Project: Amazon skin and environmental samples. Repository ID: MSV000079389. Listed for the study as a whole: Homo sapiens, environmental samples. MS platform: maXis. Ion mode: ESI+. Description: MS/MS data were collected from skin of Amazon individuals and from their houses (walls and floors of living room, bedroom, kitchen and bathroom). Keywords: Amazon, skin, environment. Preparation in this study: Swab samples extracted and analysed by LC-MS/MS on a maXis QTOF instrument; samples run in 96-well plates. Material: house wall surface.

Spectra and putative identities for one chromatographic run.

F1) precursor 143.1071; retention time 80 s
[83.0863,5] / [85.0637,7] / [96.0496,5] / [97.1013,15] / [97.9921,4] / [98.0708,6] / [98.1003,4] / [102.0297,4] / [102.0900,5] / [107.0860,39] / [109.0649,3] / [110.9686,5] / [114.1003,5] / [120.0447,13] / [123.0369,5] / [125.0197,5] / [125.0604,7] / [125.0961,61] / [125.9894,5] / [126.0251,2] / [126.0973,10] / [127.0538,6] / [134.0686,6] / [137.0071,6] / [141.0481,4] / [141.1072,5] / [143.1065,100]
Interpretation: Composition C8H15O2+; not identified further. Confidence 1.00.
Peaks:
  83.0863 = C6H11+ loss of C2H4O2
  97.1013 = C7H13+ loss of CH2O2
  107.0860 = C8H11+ loss of 2 H2O
  109.0649 = C7H9O+ loss of CH6O
  125.0961 = C8H13O+ loss of H2O
  143.1065 = C8H15O2+ precursor
Chance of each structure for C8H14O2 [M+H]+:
  CCCC1CCCC(=O)O1 0.12
  4-butyl-2-methylidene-1,3-dioxolane, C=C1OCC(CCCC)O1 0.09
  6,7-dimethyloxepan-2-one, CC1CCCC(=O)OC1C 0.05
  other 0.74

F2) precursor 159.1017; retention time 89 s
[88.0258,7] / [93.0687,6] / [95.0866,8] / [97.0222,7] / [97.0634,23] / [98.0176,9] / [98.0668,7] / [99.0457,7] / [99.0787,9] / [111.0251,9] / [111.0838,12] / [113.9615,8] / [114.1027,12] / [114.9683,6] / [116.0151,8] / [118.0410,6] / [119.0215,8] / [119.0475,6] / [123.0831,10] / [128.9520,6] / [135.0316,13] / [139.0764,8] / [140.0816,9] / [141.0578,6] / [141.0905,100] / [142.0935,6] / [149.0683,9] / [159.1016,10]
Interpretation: Composition C8H15O3+; not identified further. Confidence 0.98.
Peaks:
  95.0866 = C7H11+ loss of CH2O2 + H2O
  141.0905 = C8H13O2+ loss of H2O
  159.1016 = C8H15O3+ precursor

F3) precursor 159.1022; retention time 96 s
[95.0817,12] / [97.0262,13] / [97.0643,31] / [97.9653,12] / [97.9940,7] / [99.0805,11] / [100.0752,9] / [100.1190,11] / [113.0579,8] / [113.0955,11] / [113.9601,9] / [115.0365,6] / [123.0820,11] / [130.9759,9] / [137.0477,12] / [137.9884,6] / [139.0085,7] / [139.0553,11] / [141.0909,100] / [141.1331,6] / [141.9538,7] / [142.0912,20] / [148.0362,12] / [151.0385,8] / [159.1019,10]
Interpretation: Composition C8H15O3+; not identified further. Confidence 0.99.
Peaks:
  97.0643 = C6H9O+ loss of C2H6O2
  99.0805 = C6H11O+ loss of C2H4O2
  113.0955 = C7H13O+ loss of CH2O2
  141.0909 = C8H13O2+ loss of H2O
  159.1019 = C8H15O3+ precursor

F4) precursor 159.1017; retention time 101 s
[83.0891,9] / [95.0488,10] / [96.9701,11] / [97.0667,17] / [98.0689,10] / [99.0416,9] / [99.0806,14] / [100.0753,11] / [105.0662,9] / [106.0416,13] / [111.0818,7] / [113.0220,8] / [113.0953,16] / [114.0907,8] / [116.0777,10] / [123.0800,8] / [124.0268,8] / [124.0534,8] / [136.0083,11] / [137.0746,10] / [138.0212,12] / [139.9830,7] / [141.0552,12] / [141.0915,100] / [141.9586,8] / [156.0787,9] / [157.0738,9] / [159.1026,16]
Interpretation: Composition C8H15O3+; not identified further. Confidence 0.99.
Peaks:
  95.0488 = C6H7O+ loss of C2H8O2
  99.0806 = C6H11O+ loss of C2H4O2
  113.0953 = C7H13O+ loss of CH2O2
  123.0800 = C8H11O+ loss of 2 H2O
  141.0915 = C8H13O2+ loss of H2O
  159.1026 = C8H15O3+ precursor

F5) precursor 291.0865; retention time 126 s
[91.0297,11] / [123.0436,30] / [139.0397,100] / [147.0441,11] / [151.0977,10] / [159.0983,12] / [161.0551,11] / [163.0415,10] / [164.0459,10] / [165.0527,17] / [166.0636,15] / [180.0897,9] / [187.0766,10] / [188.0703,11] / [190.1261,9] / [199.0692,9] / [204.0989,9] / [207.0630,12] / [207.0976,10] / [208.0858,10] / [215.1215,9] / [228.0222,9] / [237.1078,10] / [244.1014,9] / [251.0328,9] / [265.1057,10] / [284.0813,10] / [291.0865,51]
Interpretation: Composition C15H15O6+; not identified further. Confidence 1.00.
Peaks:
  123.0436 = C7H7O2+ loss of C8H8O4
  139.0397 = C7H7O3+ loss of C8H8O3
  147.0441 = C9H7O2+ loss of C6H8O4
  187.0766 = C12H11O2+ loss of C3H4O4
  291.0865 = C15H15O6+ precursor
Chance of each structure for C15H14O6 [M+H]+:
  epicatechin, Oc1cc(O)c2c(c1)OC(c1ccc(O)c(O)c1)C(O)C2 0.32
  3`,4,4`,5,7-Pentahydroxyflavan, Oc1cc(O)c2c(c1)OC(c1ccc(O)c(O)c1)CC2O 0.05
  other 0.63

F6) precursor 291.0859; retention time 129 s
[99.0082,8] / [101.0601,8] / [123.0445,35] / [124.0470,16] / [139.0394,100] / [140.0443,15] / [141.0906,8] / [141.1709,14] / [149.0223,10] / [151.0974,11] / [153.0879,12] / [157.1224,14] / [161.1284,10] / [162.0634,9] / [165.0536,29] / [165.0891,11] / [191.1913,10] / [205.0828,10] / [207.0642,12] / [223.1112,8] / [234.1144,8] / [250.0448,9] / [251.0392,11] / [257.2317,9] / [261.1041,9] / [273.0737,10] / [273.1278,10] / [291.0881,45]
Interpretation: Composition C15H15O6+; not identified further. Confidence 1.00.
Peaks:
  99.0082 = C4H3O3+ loss of C11H12O3
  101.0601 = C5H9O2+ loss of C10H6O4
  123.0445 = C7H7O2+ loss of C8H8O4
  139.0394 = C7H7O3+ loss of C8H8O3
  149.0223 = C8H5O3+ loss of C7H10O3
  165.0536 = C9H9O3+ loss of C6H6O3
  207.0642 = C11H11O4+ loss of C4H4O2
  291.0881 = C15H15O6+ precursor
Chance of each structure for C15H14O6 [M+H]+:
  epicatechin, Oc1cc(O)c2c(c1)OC(c1ccc(O)c(O)c1)C(O)C2 0.32
  3`,4,4`,5,7-Pentahydroxyflavan, Oc1cc(O)c2c(c1)OC(c1ccc(O)c(O)c1)CC2O 0.04
  other 0.64

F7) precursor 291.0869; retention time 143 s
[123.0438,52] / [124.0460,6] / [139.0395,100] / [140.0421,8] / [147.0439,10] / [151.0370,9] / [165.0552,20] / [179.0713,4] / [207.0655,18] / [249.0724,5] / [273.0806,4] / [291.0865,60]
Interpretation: [M+H]+ of C15H14O6. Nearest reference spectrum epicatechin, Oc1cc(O)c2c(c1)OC(c1ccc(O)c(O)c1)C(O)C2; the fit is partial, so an isomer is as likely. Ambiguous: 3`,4,4`,5,7-Pentahydroxyflavan (Oc1cc(O)c2c(c1)OC(c1ccc(O)c(O)c1)CC2O) fits too.
Peaks:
  123.0438 = C7H7O2+ loss of C8H8O4
  139.0395 = C7H7O3+ loss of C8H8O3
  147.0439 = C9H7O2+ loss of C6H8O4
  165.0552 = C9H9O3+ loss of C6H6O3
  179.0713 = C10H11O3+ loss of C5H4O3
  207.0655 = C11H11O4+ loss of C4H4O2
  291.0865 = C15H15O6+ precursor

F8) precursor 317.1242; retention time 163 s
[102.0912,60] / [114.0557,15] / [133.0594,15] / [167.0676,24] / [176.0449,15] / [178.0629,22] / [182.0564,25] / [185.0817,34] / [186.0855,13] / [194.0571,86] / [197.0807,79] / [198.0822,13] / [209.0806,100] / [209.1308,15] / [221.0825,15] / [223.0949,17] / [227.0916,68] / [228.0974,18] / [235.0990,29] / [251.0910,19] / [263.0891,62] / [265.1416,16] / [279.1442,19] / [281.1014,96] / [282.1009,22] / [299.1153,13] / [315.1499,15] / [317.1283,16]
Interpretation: C14H21O8+; most likely C14H20O8 as [M+H]+. No structure assigned. Confidence 0.94.
Peaks:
  178.0629 = C10H10O3+•
  182.0564 = C9H10O4+•
  185.0817 = C9H13O4+ loss of C5H8O4
  194.0571 = C10H10O4+•
  197.0807 = C10H13O4+ loss of C4H8O4
  209.0806 = C11H13O4+ loss of C3H8O4
  227.0916 = C11H15O5+ loss of C3H6O3
  251.0910 = C13H15O5+ loss of CH6O3
  281.1014 = C14H17O6+ loss of 2 H2O

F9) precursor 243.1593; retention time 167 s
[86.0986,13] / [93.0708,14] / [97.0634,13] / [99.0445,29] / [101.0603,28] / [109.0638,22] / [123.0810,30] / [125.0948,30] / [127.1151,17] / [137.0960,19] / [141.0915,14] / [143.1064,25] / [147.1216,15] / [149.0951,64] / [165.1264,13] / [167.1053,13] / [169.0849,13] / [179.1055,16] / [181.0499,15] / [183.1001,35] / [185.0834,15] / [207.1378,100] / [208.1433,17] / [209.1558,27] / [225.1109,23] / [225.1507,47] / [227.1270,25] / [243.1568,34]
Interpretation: C13H23O4+; most likely C13H22O4 as [M+H]+. No structure assigned. Confidence 0.91.
Peaks:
  93.0708 = C7H9+ loss of C6H14O4
  99.0445 = C5H7O2+ loss of C8H16O2
  101.0603 = C5H9O2+ loss of C8H14O2
  109.0638 = C7H9O+ loss of C6H14O3
  123.0810 = C8H11O+ loss of C5H12O3
  137.0960 = C9H13O+ loss of C4H10O3
  141.0915 = C8H13O2+ loss of C5H10O2
  143.1064 = C8H15O2+ loss of C5H8O2
  149.0951 = C10H13O+ loss of C3H10O3
  165.1264 = C11H17O+ loss of C2H6O3
  169.0849 = C9H13O3+ loss of C4H10O
  179.1055 = C11H15O2+ loss of C2H8O2
  207.1378 = C13H19O2+ loss of 2 H2O
  227.1270 = C12H19O4+ loss of CH4
  243.1568 = C13H23O4+ precursor

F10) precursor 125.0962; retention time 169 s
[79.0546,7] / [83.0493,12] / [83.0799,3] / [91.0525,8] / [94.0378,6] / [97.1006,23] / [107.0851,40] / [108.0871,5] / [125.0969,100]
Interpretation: Composition C8H13O+; not identified further. Confidence 0.99.
Peaks:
  79.0546 = C6H7+ loss of C2H6O
  83.0493 = C5H7O+ loss of C3H6
  97.1006 = C7H13+ loss of CO
  107.0851 = C8H11+ loss of H2O
  125.0969 = C8H13O+ precursor

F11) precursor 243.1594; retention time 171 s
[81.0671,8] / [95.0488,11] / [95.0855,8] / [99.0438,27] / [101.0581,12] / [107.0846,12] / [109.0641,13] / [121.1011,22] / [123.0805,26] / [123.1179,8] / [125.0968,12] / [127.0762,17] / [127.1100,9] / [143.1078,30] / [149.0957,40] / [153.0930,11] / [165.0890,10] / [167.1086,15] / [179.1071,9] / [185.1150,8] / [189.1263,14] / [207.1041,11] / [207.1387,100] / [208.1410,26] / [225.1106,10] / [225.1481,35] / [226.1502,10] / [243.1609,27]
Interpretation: C13H23O4+; most likely C13H22O4 as [M+H]+. No structure assigned. Confidence 0.94.
Peaks:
  95.0488 = C6H7O+ loss of C7H16O3
  95.0855 = C7H11+ loss of C6H12O4
  99.0438 = C5H7O2+ loss of C8H16O2
  107.0846 = C8H11+ loss of C5H12O4
  109.0641 = C7H9O+ loss of C6H14O3
  121.1011 = C9H13+ loss of C4H10O4
  123.0805 = C8H11O+ loss of C5H12O3
  123.1179 = C9H15+ loss of C4H8O4
  125.0968 = C8H13O+ loss of C5H10O3
  127.0762 = C7H11O2+ loss of C6H12O2
  149.0957 = C10H13O+ loss of C3H10O3
  179.1071 = C11H15O2+ loss of C2H8O2
  189.1263 = C13H17O+ loss of 3 H2O
  207.1387 = C13H19O2+ loss of 2 H2O
  225.1481 = C13H21O3+ loss of H2O
  243.1609 = C13H23O4+ precursor

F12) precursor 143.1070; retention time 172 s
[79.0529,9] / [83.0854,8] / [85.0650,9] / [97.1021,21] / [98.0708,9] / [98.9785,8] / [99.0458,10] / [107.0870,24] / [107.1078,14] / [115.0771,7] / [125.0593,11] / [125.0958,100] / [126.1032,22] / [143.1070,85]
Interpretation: C8H15O2+; most likely C8H14O2 as [M+H]+. No structure assigned. Confidence 0.95.
Peaks:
  83.0854 = C6H11+ loss of C2H4O2
  85.0650 = C5H9O+ loss of C3H6O
  97.1021 = C7H13+ loss of CH2O2
  125.0958 = C8H13O+ loss of H2O
  143.1070 = C8H15O2+ precursor
Chance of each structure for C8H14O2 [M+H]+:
  gamma-Octanolactone, CCCCC1CCC(=O)O1 0.09
  CCCC1CCCC(=O)O1 0.04
  other 0.87

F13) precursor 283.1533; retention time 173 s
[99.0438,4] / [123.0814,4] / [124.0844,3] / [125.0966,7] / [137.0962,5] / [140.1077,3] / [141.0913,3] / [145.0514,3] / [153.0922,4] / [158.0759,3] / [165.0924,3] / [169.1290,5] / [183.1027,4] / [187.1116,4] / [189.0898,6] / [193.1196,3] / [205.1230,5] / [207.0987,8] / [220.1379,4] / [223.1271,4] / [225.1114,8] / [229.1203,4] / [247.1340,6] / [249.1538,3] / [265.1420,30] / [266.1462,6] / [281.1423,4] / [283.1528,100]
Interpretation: Composition C15H23O5+; not identified further. Confidence 0.95.
Peaks:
  99.0438 = C5H7O2+ loss of C10H16O3
  123.0814 = C8H11O+ loss of C7H12O4
  125.0966 = C8H13O+ loss of C7H10O4
  137.0962 = C9H13O+ loss of C6H10O4
  141.0913 = C8H13O2+ loss of C7H10O3
  183.1027 = C10H15O3+ loss of C5H8O2
  187.1116 = C13H15O+ loss of C2H8O4
  189.0898 = C12H13O2+ loss of C3H10O3
  205.1230 = C13H17O2+ loss of C2H6O3
  225.1114 = C12H17O4+ loss of C3H6O
  247.1340 = C15H19O3+ loss of 2 H2O
  265.1420 = C15H21O4+ loss of H2O
  283.1528 = C15H23O5+ precursor

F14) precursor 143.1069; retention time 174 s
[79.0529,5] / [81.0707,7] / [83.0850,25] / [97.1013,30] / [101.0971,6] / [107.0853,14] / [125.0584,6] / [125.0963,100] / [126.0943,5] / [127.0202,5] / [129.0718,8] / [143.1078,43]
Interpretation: Composition C8H15O2+; not identified further. Confidence 1.00. Possibly an in-source product of F11.
Peaks:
  81.0707 = C6H9+ loss of C2H6O2
  83.0850 = C6H11+ loss of C2H4O2
  97.1013 = C7H13+ loss of CH2O2
  101.0971 = C6H13O+ loss of C2H2O
  107.0853 = C8H11+ loss of 2 H2O
  125.0963 = C8H13O+ loss of H2O
  143.1078 = C8H15O2+ precursor

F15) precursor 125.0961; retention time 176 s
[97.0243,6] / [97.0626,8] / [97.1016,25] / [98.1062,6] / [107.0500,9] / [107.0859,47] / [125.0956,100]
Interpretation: Composition C8H13O+; not identified further. Confidence 1.00.
Peaks:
  97.1016 = C7H13+ loss of CO
  107.0859 = C8H11+ loss of H2O
  125.0956 = C8H13O+ precursor

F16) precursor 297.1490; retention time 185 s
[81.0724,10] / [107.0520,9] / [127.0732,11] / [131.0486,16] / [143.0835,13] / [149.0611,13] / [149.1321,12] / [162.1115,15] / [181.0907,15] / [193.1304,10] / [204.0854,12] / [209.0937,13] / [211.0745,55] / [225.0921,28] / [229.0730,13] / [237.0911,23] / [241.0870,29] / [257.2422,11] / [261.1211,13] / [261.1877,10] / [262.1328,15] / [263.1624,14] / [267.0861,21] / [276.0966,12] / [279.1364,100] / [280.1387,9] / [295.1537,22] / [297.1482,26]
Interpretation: Composition C19H21O3+; not identified further. Confidence 0.98.
Peaks:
  131.0486 = C9H7O+ loss of C10H14O2
  149.1321 = C11H17+ loss of C8H4O3
  211.0745 = C14H11O2+ loss of C5H10O
  225.0921 = C15H13O2+ loss of C4H8O
  237.0911 = C16H13O2+ loss of C3H8O
  241.0870 = C15H13O3+ loss of C4H8
  279.1364 = C19H19O2+ loss of H2O
  297.1482 = C19H21O3+ precursor
Chance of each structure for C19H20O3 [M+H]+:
  Cryptotanshinone, CC1COC2=C1C(=O)C(=O)c1c2ccc2c1CCCC2(C)C 0.08
  CC1CC2=C(O1)c1ccc3c(c1C(=O)C2=O)CCCC3(C)C 0.03
  other 0.89

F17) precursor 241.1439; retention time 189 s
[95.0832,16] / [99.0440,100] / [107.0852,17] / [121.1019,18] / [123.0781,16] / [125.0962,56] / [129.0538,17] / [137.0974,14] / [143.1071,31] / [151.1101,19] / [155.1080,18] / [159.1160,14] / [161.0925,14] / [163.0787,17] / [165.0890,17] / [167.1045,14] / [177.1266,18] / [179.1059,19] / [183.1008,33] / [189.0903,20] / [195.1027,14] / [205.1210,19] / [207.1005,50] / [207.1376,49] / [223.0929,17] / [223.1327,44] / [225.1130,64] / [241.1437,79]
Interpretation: Tentative composition C13H21O4+. Confidence 0.55.
Peaks:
  99.0440 = C5H7O2+ loss of C8H14O2
  107.0852 = C8H11+ loss of C5H10O4
  121.1019 = C9H13+ loss of C4H8O4
  125.0962 = C8H13O+ loss of C5H8O3
  129.0538 = C6H9O3+ loss of C7H12O
  143.1071 = C8H15O2+ loss of C5H6O2
  159.1160 = C12H15+ loss of CH6O4
  177.1266 = C12H17O+ loss of CH2O2 + H2O
  179.1059 = C11H15O2+ loss of C2H6O2
  183.1008 = C10H15O3+ loss of C3H6O
  189.0903 = C12H13O2+ loss of CH8O2
  195.1027 = C11H15O3+ loss of C2H6O
  205.1210 = C13H17O2+ loss of 2 H2O
  207.1005 = C12H15O3+ loss of CH6O
  223.1327 = C13H19O3+ loss of H2O
  225.1130 = C12H17O4+ loss of CH4
  241.1437 = C13H21O4+ precursor

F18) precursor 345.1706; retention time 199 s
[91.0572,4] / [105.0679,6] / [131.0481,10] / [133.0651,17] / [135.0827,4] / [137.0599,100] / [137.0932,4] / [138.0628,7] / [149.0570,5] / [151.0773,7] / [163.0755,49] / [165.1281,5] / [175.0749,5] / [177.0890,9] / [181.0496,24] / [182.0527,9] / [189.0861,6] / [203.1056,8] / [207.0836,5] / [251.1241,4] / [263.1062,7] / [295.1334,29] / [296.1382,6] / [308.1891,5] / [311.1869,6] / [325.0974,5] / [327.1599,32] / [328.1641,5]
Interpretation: Composition C20H25O5+; not identified further. Confidence 1.00.
Peaks:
  131.0481 = C9H7O+
  133.0651 = C9H9O+
  137.0599 = C8H9O2+
  163.0755 = C10H11O2+ loss of C10H14O3
  165.1281 = C11H17O+ loss of C9H8O4
  175.0749 = C11H11O2+ loss of C9H14O3
  181.0496 = C9H9O4+ loss of C11H16O
  203.1056 = C13H15O2+ loss of C7H10O3
  263.1062 = C18H15O2+ loss of C2H10O3
  295.1334 = C19H19O3+ loss of CH6O2
  327.1599 = C20H23O4+ loss of H2O

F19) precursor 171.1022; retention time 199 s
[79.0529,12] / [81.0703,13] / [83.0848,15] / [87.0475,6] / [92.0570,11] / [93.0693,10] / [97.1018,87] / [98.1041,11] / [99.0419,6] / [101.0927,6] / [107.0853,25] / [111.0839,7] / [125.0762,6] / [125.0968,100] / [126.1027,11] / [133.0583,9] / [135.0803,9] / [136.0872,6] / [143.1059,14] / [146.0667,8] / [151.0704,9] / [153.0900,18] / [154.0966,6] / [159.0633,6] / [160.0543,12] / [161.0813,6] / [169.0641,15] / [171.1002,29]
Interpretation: Composition C9H15O3+; not identified further. Confidence 0.98.
Peaks:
  81.0703 = C6H9+ loss of C3H6O3
  83.0848 = C6H11+ loss of C3H4O3
  93.0693 = C7H9+ loss of C2H6O3
  97.1018 = C7H13+ loss of C2H2O3
  107.0853 = C8H11+ loss of CH2O2 + H2O
  125.0968 = C8H13O+ loss of CH2O2
  135.0803 = C9H11O+ loss of 2 H2O
  143.1059 = C8H15O2+ loss of CO
  153.0900 = C9H13O2+ loss of H2O
  171.1002 = C9H15O3+ precursor

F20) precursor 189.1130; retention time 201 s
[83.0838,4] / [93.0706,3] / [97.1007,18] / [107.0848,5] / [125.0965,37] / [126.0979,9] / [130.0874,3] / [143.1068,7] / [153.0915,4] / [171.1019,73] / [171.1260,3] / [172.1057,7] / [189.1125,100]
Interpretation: Azelaic acid, C9H16O4, [M+H]+, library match (level 2). SMILES O=C(O)CCCCCCCC(=O)O.
Peaks:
  93.0706 = C7H9+ loss of C2H8O4
  97.1007 = C7H13+ loss of C2H4O4
  107.0848 = C8H11+ loss of CH6O4
  125.0965 = C8H13O+ loss of CH2O2 + H2O
  143.1068 = C8H15O2+ loss of CH2O2
  153.0915 = C9H13O2+ loss of 2 H2O
  171.1019 = C9H15O3+ loss of H2O
  189.1125 = C9H17O4+ precursor
